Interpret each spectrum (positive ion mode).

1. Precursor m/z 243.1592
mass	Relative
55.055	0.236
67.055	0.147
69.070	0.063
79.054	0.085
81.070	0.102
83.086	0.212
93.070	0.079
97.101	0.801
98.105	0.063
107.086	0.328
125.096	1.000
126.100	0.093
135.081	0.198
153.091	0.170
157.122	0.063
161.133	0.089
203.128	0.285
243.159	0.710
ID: Ion formula C13H23O4+; adduct and structure open. tR 237 s.
Peaks:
55.055 C4H7+ (C9H16O4 lost)
67.055 C5H7+ (C8H16O4 lost)
69.070 C5H9+ (C8H14O4 lost)
79.054 C6H7+ (C7H16O4 lost)
81.070 C6H9+ (C7H14O4 lost)
83.086 C6H11+ (C7H12O4 lost)
93.070 C7H9+ (C6H14O4 lost)
97.101 C7H13+ (C6H10O4 lost)
107.086 C8H11+ (C5H12O4 lost)
125.096 C8H13O+ (C5H10O3 lost)
153.091 C9H13O2+ (C4H10O2 lost)
157.122 C9H17O2+ (C4H6O2 lost)
161.133 C12H17+ (CH6O4 lost)
203.128 C10H19O4+ (C3H4 lost)
243.159 C13H23O4+ precursor

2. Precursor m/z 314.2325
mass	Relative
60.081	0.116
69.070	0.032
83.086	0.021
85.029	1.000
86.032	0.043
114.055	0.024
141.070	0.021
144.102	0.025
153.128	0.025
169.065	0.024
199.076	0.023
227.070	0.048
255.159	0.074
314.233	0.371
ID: [M+H]+ of CAR 10:1, C17H31NO4 (rule-based lipid annotation). Double-bond position and branching are not determined. tR 235 s.
Peaks:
60.081 C3H10N+
85.029 C4H5O2+
255.159 C14H23O4+ (C3H9N lost)
314.233 C17H32NO4+ precursor

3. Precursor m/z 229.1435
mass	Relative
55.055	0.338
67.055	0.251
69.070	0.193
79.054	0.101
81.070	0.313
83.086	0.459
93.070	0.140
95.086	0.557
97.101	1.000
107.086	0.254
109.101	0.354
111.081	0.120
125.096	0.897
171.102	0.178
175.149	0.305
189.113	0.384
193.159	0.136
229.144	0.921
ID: Ion formula C12H21O4+; adduct and structure open. tR 238 s.
Peaks:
55.055 C4H7+ (C8H14O4 lost)
67.055 C5H7+ (C7H14O4 lost)
69.070 C5H9+ (C7H12O4 lost)
79.054 C6H7+ (C6H14O4 lost)
81.070 C6H9+ (C6H12O4 lost)
83.086 C6H11+ (C6H10O4 lost)
93.070 C7H9+ (C5H12O4 lost)
95.086 C7H11+ (C5H10O4 lost)
97.101 C7H13+ (C5H8O4 lost)
107.086 C8H11+ (C4H10O4 lost)
109.101 C8H13+ (C4H8O4 lost)
111.081 C7H11O+ (C5H10O3 lost)
125.096 C8H13O+ (C4H8O3 lost)
171.102 C9H15O3+ (C3H6O lost)
189.113 C9H17O4+ (C3H4 lost)
229.144 C12H21O4+ precursor

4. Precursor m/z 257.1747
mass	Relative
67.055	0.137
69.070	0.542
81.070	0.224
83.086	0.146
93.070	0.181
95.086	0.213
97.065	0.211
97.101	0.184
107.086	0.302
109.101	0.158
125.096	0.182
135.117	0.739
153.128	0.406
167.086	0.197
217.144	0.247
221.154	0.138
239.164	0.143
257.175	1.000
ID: Tentative composition C14H25O4+. tR 236 s.
Peaks:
67.055 C5H7+ (C9H18O4 lost)
69.070 C5H9+ (C9H16O4 lost)
81.070 C6H9+ (C8H16O4 lost)
83.086 C6H11+ (C8H14O4 lost)
93.070 C7H9+ (C7H16O4 lost)
95.086 C7H11+ (C7H14O4 lost)
97.065 C6H9O+ (C8H16O3 lost)
97.101 C7H13+ (C7H12O4 lost)
107.086 C8H11+ (C6H14O4 lost)
109.101 C8H13+ (C6H12O4 lost)
125.096 C8H13O+ (C6H12O3 lost)
135.117 C10H15+ (C4H10O4 lost)
153.128 C10H17O+ (C4H8O3 lost)
217.144 C11H21O4+ (C3H4 lost)
221.154 C14H21O2+ (2 H2O lost)
239.164 C14H23O3+ (H2O lost)
257.175 C14H25O4+ precursor

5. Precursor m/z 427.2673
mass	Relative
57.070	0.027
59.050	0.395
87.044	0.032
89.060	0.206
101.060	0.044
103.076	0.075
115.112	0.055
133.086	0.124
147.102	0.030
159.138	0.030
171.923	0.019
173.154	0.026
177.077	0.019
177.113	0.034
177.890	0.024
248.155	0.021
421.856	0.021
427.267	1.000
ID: Ion C21H40NaO7+, likely [M+Na]+ of C21H40O7; structure open. Another ion of the same compound would help confirm this. tR 233 s.
Peaks:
57.070 C4H9+
59.050 C3H7O+
87.044 C4H7O2+
89.060 C4H9O2+
101.060 C5H9O2+
103.076 C5H11O2+
115.112 C7H15O+
133.086 C6H13O3+
147.102 C7H15O3+
159.138 C9H19O2+
173.154 C10H21O2+
177.113 C8H17O4+
427.267 C21H40NaO7+ precursor

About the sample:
Organism or sample type: Homo sapiens
MS platform: Q Exactive
Study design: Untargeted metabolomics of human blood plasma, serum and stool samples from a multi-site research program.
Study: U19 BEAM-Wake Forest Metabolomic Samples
Tags: Serum, Plasma, Fecal
Accession: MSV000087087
